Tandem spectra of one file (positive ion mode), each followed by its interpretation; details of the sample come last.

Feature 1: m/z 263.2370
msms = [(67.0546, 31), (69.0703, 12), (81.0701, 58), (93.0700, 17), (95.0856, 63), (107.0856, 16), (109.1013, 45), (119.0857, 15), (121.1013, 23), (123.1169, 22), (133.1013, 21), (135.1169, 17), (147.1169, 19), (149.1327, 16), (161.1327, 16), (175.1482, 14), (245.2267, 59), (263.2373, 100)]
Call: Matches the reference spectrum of FA 18:2: C18H32O2, ion [M+H-H2O]+. Class: fatty acid. Eluted at 5.2 min.
Peaks:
81.0701 C6H9+
93.0700 C7H9+
95.0856 C7H11+
107.0856 C8H11+
109.1013 C8H13+
119.0857 C9H11+
121.1013 C9H13+
123.1169 C9H15+
133.1013 C10H13+
135.1169 C10H15+
147.1169 C11H15+
149.1327 C11H17+
161.1327 C12H17+
175.1482 C13H19+ loss of C5H12O
245.2267 C18H29+ loss of H2O
263.2373 C18H31O+ precursor

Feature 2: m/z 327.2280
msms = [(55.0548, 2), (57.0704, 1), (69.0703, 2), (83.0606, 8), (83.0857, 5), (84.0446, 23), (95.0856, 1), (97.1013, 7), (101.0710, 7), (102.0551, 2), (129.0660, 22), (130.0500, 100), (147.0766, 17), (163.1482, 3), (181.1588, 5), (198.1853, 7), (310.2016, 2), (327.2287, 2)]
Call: The ion is C17H31N2O4+. Likely class: Carboxylic acids and derivatives. Eluted at 5.2 min.
Peaks:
83.0606 C4H7N2+
83.0857 C6H11+
84.0446 C4H6NO+
97.1013 C7H13+
101.0710 C4H9N2O+
129.0660 C5H9N2O2+
130.0500 C5H8NO3+
147.0766 C5H11N2O3+
181.1588 C12H21O+
198.1853 C12H24NO+
327.2287 C17H31N2O4+ precursor

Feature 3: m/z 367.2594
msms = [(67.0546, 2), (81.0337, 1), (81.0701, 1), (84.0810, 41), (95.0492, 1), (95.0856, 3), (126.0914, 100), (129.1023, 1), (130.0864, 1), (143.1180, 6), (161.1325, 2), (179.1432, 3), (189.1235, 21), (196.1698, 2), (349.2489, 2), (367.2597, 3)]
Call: Ion C20H35N2O4+, likely [M+H]+ of C20H34N2O4; structure open. Likely class: Carboxylic acids and derivatives. Eluted at 5.2 min.
Peaks:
84.0810 C5H10N+
126.0914 C7H12NO+
143.1180 C7H15N2O+
189.1235 C8H17N2O3+
367.2597 C20H35N2O4+ precursor

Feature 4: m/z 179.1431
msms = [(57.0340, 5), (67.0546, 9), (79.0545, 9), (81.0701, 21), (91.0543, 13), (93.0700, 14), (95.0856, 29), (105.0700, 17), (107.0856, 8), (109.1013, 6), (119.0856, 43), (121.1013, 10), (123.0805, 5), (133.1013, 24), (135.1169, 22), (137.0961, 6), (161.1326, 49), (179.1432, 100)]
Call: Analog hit: 12-Hydroxy lauric acid | O=C(O)CCCCCCCCCCCO | [M+H-2H2O]+ | delta -2.0157 | -H2. 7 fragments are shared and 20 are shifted. That gives C12H19O+. Treat the relationship as a lead only. Eluted at 5.2 min.
Peaks:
57.0340 C3H5O+
67.0546 C5H7+
79.0545 C6H7+
81.0701 C6H9+ loss of C6H10O
91.0543 C7H7+ loss of C5H12O
93.0700 C7H9+ loss of C5H10O
95.0856 C7H11+ loss of C5H8O
105.0700 C8H9+ loss of C4H10O
107.0856 C8H11+ loss of C4H8O
109.1013 C8H13+ loss of C4H6O
119.0856 C9H11+ loss of C3H8O
121.1013 C9H13+ loss of C3H6O
123.0805 C8H11O+ loss of C4H8
133.1013 C10H13+ loss of C2H6O
135.1169 C10H15+ loss of C2H4O
137.0961 C9H13O+ loss of C3H6
161.1326 C12H17+ loss of H2O
179.1432 C12H19O+ precursor

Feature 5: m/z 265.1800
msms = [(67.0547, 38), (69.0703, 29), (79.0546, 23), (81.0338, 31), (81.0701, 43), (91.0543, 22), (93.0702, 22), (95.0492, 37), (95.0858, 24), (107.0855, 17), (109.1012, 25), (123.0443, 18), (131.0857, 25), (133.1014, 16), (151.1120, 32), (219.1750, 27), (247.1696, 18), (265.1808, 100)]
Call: The ion is C16H25O3+. Eluted at 5.2 min.
Peaks:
67.0547 C5H7+
69.0703 C5H9+
79.0546 C6H7+
81.0338 C5H5O+
81.0701 C6H9+
91.0543 C7H7+
93.0702 C7H9+
95.0492 C6H7O+
95.0858 C7H11+
107.0855 C8H11+
109.1012 C8H13+
123.0443 C7H7O2+
131.0857 C10H11+
133.1014 C10H13+
151.1120 C10H15O+
219.1750 C15H23O+ loss of CH2O2
247.1696 C16H23O2+ loss of H2O
265.1808 C16H25O3+ precursor

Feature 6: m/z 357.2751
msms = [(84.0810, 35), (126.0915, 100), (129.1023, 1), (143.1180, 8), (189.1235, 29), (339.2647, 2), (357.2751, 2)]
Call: Ion C19H37N2O4+, likely [M+H]+ of C19H36N2O4; structure open. Eluted at 5.2 min.
Peaks:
84.0810 C5H10N+
126.0915 C7H12NO+
143.1180 C7H15N2O+
189.1235 C8H17N2O3+
357.2751 C19H37N2O4+ precursor
Chance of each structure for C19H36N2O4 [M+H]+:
2-acetamido-6-(undecanoylamino)hexanoic acid, CCCCCCCCCCC(=O)NCCCCC(NC(C)=O)C(=O)O 30%
CCCCCCCCCCC(=O)NC(CCCCNC(C)=O)C(=O)O (in silico) 13%
not listed 57%

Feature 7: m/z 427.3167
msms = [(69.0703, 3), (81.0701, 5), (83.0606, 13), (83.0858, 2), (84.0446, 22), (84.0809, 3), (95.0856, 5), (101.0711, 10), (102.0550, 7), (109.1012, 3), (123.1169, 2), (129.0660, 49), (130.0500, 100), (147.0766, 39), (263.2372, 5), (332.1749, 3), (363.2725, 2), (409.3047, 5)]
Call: Ion C23H43N2O5+, likely [M+H]+ of C23H42N2O5; structure open. Likely class: Carboxylic acids and derivatives. Eluted at 5.2 min.
Peaks:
81.0701 C6H9+
83.0606 C4H7N2+
84.0446 C4H6NO+
95.0856 C7H11+
101.0711 C4H9N2O+
102.0550 C4H8NO2+
129.0660 C5H9N2O2+
130.0500 C5H8NO3+
147.0766 C5H11N2O3+
263.2372 C18H31O+

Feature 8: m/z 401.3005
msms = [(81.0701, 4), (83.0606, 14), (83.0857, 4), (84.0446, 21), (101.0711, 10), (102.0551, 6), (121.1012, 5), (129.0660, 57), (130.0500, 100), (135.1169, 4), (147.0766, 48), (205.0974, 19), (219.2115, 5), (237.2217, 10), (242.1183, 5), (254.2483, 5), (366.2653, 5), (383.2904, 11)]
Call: Ion C21H41N2O5+, likely [M+H]+ of C21H40N2O5; structure open. Likely class: Carboxylic acids and derivatives. Eluted at 5.3 min.
Peaks:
83.0606 C4H7N2+
83.0857 C6H11+
84.0446 C4H6NO+
101.0711 C4H9N2O+
102.0551 C4H8NO2+
121.1012 C9H13+
129.0660 C5H9N2O2+
130.0500 C5H8NO3+
147.0766 C5H11N2O3+
205.0974 C11H13N2O2+
219.2115 C16H27+
237.2217 C16H29O+
254.2483 C16H32NO+
366.2653 C21H36NO4+ loss of H2O + NH3
383.2904 C21H39N2O4+ loss of H2O
Chance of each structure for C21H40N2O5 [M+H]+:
CCCCCCCCC(O)CCCCCCC(=O)NC(CCC(N)=O)C(=O)O (in silico) 9%
3-hydroxyhexadecanoyl glutamine, CCCCCCCCCCCCCC(O)CC(=O)NC(CCC(N)=O)C(=O)O (in silico) 7%
NC(=O)CCC(NC(=O)CCCCCCCCCCCCCCCO)C(=O)O (in silico) 5%
not listed 79%

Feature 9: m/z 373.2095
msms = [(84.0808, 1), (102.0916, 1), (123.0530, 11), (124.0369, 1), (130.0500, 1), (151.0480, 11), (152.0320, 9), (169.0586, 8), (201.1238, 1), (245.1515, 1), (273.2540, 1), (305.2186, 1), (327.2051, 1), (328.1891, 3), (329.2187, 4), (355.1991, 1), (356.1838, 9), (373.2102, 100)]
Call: Ion C19H30N2NaO4+, likely [M+Na]+ of C19H30N2O4; structure open. Eluted at 5.3 min.
Peaks:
84.0808 C5H10N+
102.0916 C5H12NO+
123.0530 C4H8N2NaO+
124.0369 C4H7NNaO2+
130.0500 C5H8NO3+
151.0480 C5H8N2NaO2+
152.0320 C5H7NNaO3+
169.0586 C5H10N2NaO3+
201.1238 C9H17N2O3+
245.1515 C14H22NaO2+
327.2051 C18H28N2NaO2+ loss of CH2O2
328.1891 C18H27NNaO3+ loss of CH3NO
355.1991 C19H28N2NaO3+ loss of H2O
356.1838 C19H27NNaO4+ loss of NH3
373.2102 C19H30N2NaO4+ precursor

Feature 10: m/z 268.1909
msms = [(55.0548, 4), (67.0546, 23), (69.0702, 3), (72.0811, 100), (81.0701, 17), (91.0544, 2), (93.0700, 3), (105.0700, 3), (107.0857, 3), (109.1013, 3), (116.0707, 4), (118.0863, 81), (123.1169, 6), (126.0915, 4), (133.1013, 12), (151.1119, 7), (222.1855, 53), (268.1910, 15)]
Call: Ion C15H26NO3+, likely [M+H]+ of C15H25NO3; structure open. Likely class: Carboxylic acids and derivatives. Eluted at 5.3 min.
Peaks:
55.0548 C4H7+
67.0546 C5H7+
72.0811 C4H10N+
81.0701 C6H9+
118.0863 C5H12NO2+
123.1169 C9H15+
126.0915 C7H12NO+
133.1013 C10H13+
151.1119 C10H15O+
222.1855 C14H24NO+ loss of CH2O2
268.1910 C15H26NO3+ precursor

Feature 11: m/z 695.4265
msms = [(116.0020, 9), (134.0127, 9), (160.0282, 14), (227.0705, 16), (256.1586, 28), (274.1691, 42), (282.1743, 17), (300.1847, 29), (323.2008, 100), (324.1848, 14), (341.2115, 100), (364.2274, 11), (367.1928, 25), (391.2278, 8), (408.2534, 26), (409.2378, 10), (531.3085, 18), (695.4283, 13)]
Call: No confident match or formula. Eluted at 5.3 min.

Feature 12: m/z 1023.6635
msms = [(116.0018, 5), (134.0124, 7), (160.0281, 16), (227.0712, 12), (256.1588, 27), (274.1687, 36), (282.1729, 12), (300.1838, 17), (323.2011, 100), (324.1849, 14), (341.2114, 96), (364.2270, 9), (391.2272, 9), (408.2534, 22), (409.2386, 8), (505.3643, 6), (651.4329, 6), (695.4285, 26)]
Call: No confident match or formula. Eluted at 5.3 min.

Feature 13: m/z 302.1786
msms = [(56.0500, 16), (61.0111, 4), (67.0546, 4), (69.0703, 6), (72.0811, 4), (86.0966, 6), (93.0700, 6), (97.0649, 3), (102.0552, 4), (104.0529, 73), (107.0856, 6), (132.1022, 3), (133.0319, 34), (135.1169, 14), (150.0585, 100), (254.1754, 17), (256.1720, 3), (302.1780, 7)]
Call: Ion C15H28NO3S+, likely [M+H]+ of C15H27NO3S; structure open. Likely class: Carboxylic acids and derivatives. Eluted at 5.3 min.
Peaks:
56.0500 C3H6N+
61.0111 C2H5S+
67.0546 C5H7+
69.0703 C5H9+
86.0966 C5H12N+
93.0700 C7H9+
104.0529 C4H10NS+
107.0856 C8H11+
133.0319 C5H9O2S+
135.1169 C10H15+
150.0585 C5H12NO2S+
254.1754 C14H24NO3+ loss of CH4S
302.1780 C15H28NO3S+ precursor

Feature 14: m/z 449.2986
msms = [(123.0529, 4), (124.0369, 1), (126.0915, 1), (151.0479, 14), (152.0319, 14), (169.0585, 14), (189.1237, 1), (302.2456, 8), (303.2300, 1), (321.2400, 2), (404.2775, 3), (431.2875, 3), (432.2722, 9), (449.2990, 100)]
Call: Ion C23H42N2NaO5+, likely [M+Na]+ of C23H42N2O5; structure open. Likely class: Carboxylic acids and derivatives. Eluted at 5.3 min.
Peaks:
123.0529 C4H8N2NaO+
124.0369 C4H7NNaO2+
126.0915 C7H12NO+
151.0479 C5H8N2NaO2+
152.0319 C5H7NNaO3+
169.0585 C5H10N2NaO3+
302.2456 C18H33NNaO+
303.2300 C18H32NaO2+
321.2400 C18H34NaO3+
404.2775 C22H39NNaO4+ loss of CH3NO
431.2875 C23H40N2NaO4+ loss of H2O
432.2722 C23H39NNaO5+ loss of NH3
449.2990 C23H42N2NaO5+ precursor
Chance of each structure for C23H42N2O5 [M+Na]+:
CCCCCCCCCC(=O)CCCCCCCC(=O)NC(CCC(N)=O)C(=O)O (in silico) 4%
CCCCCCCC(=O)CCCCCCCCCC(=O)NC(CCC(N)=O)C(=O)O (in silico) 3%
CCCCCCCCC(=O)CCCCCCCCC(=O)NC(CCC(N)=O)C(=O)O (in silico) 3%
not listed 90%

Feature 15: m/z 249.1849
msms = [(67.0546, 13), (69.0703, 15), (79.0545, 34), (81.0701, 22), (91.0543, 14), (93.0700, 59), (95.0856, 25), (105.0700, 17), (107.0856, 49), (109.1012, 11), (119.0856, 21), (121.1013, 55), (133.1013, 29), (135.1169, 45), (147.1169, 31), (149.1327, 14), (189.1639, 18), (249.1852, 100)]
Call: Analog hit: FA 18:3;O | [M+H-H2O]+ | delta -28.0313 | -C2H4. 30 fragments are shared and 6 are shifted. That gives C16H25O2+. The formula is firmer than the structure. Eluted at 5.4 min.
Peaks:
67.0546 C5H7+
69.0703 C5H9+
79.0545 C6H7+
81.0701 C6H9+
91.0543 C7H7+
93.0700 C7H9+
95.0856 C7H11+
105.0700 C8H9+
107.0856 C8H11+
109.1012 C8H13+
119.0856 C9H11+
121.1013 C9H13+
133.1013 C10H13+
135.1169 C10H15+
147.1169 C11H15+
149.1327 C11H17+
249.1852 C16H25O2+ precursor

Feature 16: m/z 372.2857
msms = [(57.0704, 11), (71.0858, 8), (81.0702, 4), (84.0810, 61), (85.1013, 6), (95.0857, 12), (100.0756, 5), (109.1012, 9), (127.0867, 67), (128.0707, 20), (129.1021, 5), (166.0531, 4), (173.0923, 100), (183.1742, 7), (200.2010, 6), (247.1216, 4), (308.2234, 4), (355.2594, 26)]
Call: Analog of Citrulline-C12:0 (CCCCCCCCCCCC(=O)NC(CCCNC(N)=O)C(=O)O); mass difference +14.0157, +CH2. 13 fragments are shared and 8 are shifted. Ion C19H38N3O4+, neutral C19H37N3O4. Most simply one more CH2 (methylated form or homolog), position undetermined. The formula is firmer than the structure. Eluted at 5.4 min.
Peaks:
57.0704 C4H9+
71.0858 C5H11+
81.0702 C6H9+
84.0810 C5H10N+
85.1013 C6H13+
95.0857 C7H11+
100.0756 C5H10NO+
109.1012 C8H13+
127.0867 C6H11N2O+
128.0707 C6H10NO2+
129.1021 C6H13N2O+
173.0923 C7H13N2O3+
183.1742 C12H23O+
200.2010 C12H26NO+

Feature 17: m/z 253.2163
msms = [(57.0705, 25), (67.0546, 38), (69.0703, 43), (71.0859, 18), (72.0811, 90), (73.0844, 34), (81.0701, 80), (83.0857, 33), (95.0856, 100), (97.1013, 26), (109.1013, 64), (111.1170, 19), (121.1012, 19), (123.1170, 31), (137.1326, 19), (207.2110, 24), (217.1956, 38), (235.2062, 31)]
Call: The ion is C16H29O2+. Eluted at 5.4 min.
Peaks:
57.0705 C4H9+
67.0546 C5H7+
69.0703 C5H9+
71.0859 C5H11+
81.0701 C6H9+
83.0857 C6H11+
95.0856 C7H11+
97.1013 C7H13+
109.1013 C8H13+
111.1170 C8H15+
121.1012 C9H13+
123.1170 C9H15+
137.1326 C10H17+
207.2110 C15H27+ loss of CH2O2
217.1956 C16H25+ loss of 2 H2O
235.2062 C16H27O+ loss of H2O

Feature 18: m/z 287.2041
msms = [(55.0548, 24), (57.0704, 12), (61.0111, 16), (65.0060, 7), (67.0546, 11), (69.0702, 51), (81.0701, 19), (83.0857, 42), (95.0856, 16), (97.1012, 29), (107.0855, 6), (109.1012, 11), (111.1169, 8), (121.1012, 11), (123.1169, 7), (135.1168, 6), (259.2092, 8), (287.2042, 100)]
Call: Best ion formula, uncertain: C16H31O2S+. This ion alone may not settle the call. Eluted at 5.4 min.
Peaks:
55.0548 C4H7+
57.0704 C4H9+
61.0111 C2H5S+
65.0060 CH5OS+
67.0546 C5H7+
69.0702 C5H9+
81.0701 C6H9+
83.0857 C6H11+
95.0856 C7H11+
97.1012 C7H13+
107.0855 C8H11+
109.1012 C8H13+
111.1169 C8H15+
121.1012 C9H13+
123.1169 C9H15+
135.1168 C10H15+
259.2092 C15H31OS+ loss of CO
287.2042 C16H31O2S+ precursor

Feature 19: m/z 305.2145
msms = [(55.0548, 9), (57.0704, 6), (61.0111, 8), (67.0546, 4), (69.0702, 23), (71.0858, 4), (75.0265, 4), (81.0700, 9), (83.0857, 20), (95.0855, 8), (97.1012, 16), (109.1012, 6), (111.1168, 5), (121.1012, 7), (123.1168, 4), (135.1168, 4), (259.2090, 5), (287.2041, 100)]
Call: Ion C16H33O3S+, likely [M+H]+ of C16H32O3S; structure open. Eluted at 5.4 min.
Peaks:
55.0548 C4H7+
57.0704 C4H9+
61.0111 C2H5S+
67.0546 C5H7+
69.0702 C5H9+
81.0700 C6H9+
83.0857 C6H11+
95.0855 C7H11+
97.1012 C7H13+
109.1012 C8H13+
111.1168 C8H15+
121.1012 C9H13+
123.1168 C9H15+
259.2090 C15H31OS+ loss of CH2O2
287.2041 C16H31O2S+ loss of H2O

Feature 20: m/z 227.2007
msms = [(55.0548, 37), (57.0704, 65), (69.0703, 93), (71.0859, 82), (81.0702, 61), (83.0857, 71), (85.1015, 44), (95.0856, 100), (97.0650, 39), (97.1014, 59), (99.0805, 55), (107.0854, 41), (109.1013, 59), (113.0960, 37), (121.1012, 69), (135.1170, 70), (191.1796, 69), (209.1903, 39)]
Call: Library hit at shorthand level: FA 14:1 | C14H26O2 | [M+H]+. Belongs to fatty acid. Eluted at 5.4 min.
Peaks:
55.0548 C4H7+
57.0704 C4H9+
69.0703 C5H9+
71.0859 C5H11+
81.0702 C6H9+
83.0857 C6H11+
85.1015 C6H13+
95.0856 C7H11+
97.0650 C6H9O+
97.1014 C7H13+
99.0805 C6H11O+
107.0854 C8H11+
109.1013 C8H13+
113.0960 C7H13O+
121.1012 C9H13+
191.1796 C14H23+ loss of 2 H2O
209.1903 C14H25O+ loss of H2O

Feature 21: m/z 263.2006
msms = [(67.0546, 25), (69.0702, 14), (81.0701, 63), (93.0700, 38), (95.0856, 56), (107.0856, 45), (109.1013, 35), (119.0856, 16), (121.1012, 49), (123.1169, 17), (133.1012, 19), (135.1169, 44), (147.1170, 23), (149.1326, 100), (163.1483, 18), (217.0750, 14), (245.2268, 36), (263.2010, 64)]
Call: The ion is C17H27O2+. Eluted at 5.4 min.
Peaks:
67.0546 C5H7+
69.0702 C5H9+
81.0701 C6H9+
93.0700 C7H9+
95.0856 C7H11+
107.0856 C8H11+
109.1013 C8H13+
119.0856 C9H11+
121.1012 C9H13+
123.1169 C9H15+
133.1012 C10H13+
135.1169 C10H15+
147.1170 C11H15+
149.1326 C11H17+
163.1483 C12H19+
263.2010 C17H27O2+ precursor

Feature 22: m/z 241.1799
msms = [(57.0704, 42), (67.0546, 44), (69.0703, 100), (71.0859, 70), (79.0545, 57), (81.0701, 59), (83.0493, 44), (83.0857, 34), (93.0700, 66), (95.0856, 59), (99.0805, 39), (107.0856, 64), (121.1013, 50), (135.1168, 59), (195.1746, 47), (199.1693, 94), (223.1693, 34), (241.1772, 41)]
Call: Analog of FA 18:2;O; mass difference -56.0626, -C4H8. (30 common, 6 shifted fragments) Ion C14H25O3+, neutral C14H24O3. Probably C4H8 fewer (shorter chain); the site is not known. Treat the relationship as a lead only. Eluted at 5.4 min.
Peaks:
57.0704 C4H9+
67.0546 C5H7+
69.0703 C5H9+
71.0859 C5H11+
79.0545 C6H7+
81.0701 C6H9+
83.0493 C5H7O+
83.0857 C6H11+
93.0700 C7H9+
95.0856 C7H11+
99.0805 C6H11O+
107.0856 C8H11+
121.1013 C9H13+
135.1168 C10H15+
223.1693 C14H23O2+ loss of H2O
241.1772 C14H25O3+ precursor

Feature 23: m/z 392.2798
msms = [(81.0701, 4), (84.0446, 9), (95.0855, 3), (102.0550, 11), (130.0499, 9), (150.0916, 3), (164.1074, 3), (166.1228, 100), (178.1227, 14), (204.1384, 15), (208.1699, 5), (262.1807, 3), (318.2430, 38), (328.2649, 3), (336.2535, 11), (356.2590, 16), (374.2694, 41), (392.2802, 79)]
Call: The ion is C23H38NO4+. Eluted at 5.5 min.
Peaks:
84.0446 C4H6NO+
102.0550 C4H8NO2+
130.0499 C5H8NO3+
166.1228 C10H16NO+
178.1227 C11H16NO+
204.1384 C13H18NO+
208.1699 C13H22NO+
318.2430 C20H32NO2+ loss of C3H6O2
336.2535 C20H34NO3+ loss of C3H4O
356.2590 C23H34NO2+ loss of 2 H2O
374.2694 C23H36NO3+ loss of H2O
392.2802 C23H38NO4+ precursor

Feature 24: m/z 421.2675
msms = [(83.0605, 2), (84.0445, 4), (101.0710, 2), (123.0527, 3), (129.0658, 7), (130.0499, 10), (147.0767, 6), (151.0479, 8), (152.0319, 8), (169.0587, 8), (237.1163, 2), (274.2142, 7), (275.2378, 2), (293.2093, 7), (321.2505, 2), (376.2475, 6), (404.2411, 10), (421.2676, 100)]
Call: Ion C21H38N2NaO5+, likely [M+Na]+ of C21H38N2O5; structure open. Likely class: Carboxylic acids and derivatives. Eluted at 5.5 min.
Peaks:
83.0605 C4H7N2+
84.0445 C4H6NO+
101.0710 C4H9N2O+
123.0527 C4H8N2NaO+
129.0658 C5H9N2O2+
130.0499 C5H8NO3+
147.0767 C5H11N2O3+
151.0479 C5H8N2NaO2+
152.0319 C5H7NNaO3+
169.0587 C5H10N2NaO3+
274.2142 C16H29NNaO+
275.2378 C19H31O+
293.2093 C16H30NaO3+
404.2411 C21H35NNaO5+ loss of NH3
421.2676 C21H38N2NaO5+ precursor

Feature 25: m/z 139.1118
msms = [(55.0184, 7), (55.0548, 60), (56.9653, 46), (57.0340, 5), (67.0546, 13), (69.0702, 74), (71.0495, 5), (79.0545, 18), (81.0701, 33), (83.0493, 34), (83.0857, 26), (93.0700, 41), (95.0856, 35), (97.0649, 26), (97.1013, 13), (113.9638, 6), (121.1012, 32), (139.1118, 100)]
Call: The ion is C9H15O+. Eluted at 5.5 min.
Peaks:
55.0184 C3H3O+ loss of C6H12
55.0548 C4H7+ loss of C5H8O
57.0340 C3H5O+ loss of C6H10
67.0546 C5H7+ loss of C4H8O
69.0702 C5H9+ loss of C4H6O
71.0495 C4H7O+ loss of C5H8
79.0545 C6H7+ loss of C3H8O
81.0701 C6H9+ loss of C3H6O
83.0493 C5H7O+ loss of C4H8
83.0857 C6H11+ loss of C3H4O
93.0700 C7H9+ loss of C2H6O
95.0856 C7H11+ loss of C2H4O
97.0649 C6H9O+ loss of C3H6
97.1013 C7H13+ loss of C2H2O
121.1012 C9H13+ loss of H2O
139.1118 C9H15O+ precursor
Chance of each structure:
Trans,cis-2,6-Nonadienal, CCC=CCCC=CC=O as [M+H]+ 8%
4-Hydroxynonenal, CCCCCC(O)C=CC=O as [M+H-H2O]+ 5%
2-prop-2-enylcyclohexan-1-one, C=CCC1CCCCC1=O as [M+H]+ 3%
not listed 84%

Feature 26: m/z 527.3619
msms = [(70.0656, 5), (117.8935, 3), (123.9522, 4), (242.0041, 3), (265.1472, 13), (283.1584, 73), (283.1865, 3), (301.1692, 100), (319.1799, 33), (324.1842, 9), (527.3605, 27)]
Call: Unknown. Eluted at 5.5 min.

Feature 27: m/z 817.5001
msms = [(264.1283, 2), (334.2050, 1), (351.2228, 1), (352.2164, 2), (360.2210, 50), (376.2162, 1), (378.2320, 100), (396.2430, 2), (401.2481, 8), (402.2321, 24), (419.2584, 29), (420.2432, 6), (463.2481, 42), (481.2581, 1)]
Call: Unassigned. Eluted at 5.5 min.

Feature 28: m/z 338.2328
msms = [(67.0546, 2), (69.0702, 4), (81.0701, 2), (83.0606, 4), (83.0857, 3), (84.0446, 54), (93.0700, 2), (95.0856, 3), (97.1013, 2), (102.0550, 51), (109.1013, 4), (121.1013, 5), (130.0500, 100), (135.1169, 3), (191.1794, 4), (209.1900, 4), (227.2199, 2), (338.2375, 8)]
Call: Best ion formula, uncertain: C19H32NO4+. Likely class: Carboxylic acids and derivatives. Eluted at 5.5 min.
Peaks:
69.0702 C5H9+
84.0446 C4H6NO+
102.0550 C4H8NO2+
121.1013 C9H13+
130.0500 C5H8NO3+
209.1900 C14H25O+

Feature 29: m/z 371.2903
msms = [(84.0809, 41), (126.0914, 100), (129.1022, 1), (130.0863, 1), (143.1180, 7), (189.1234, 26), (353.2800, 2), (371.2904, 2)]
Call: Ion C20H39N2O4+, likely [M+H]+ of C20H38N2O4; structure open. Eluted at 5.6 min.
Peaks:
84.0809 C5H10N+
126.0914 C7H12NO+
143.1180 C7H15N2O+
189.1234 C8H17N2O3+
371.2904 C20H39N2O4+ precursor
Chance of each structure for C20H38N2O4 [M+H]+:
2-acetamido-6-(dodecanoylamino)hexanoic acid, CCCCCCCCCCCC(=O)NCCCCC(NC(C)=O)C(=O)O 35%
CCCCCCCCCCCC(=O)NC(CCCCNC(C)=O)C(=O)O (in silico) 15%
not listed 50%

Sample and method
Source given for the study: Bacteria
Instrument: Q Exactive
Strain: JB182
Data set: Cheese culture extracts 20190516
Repository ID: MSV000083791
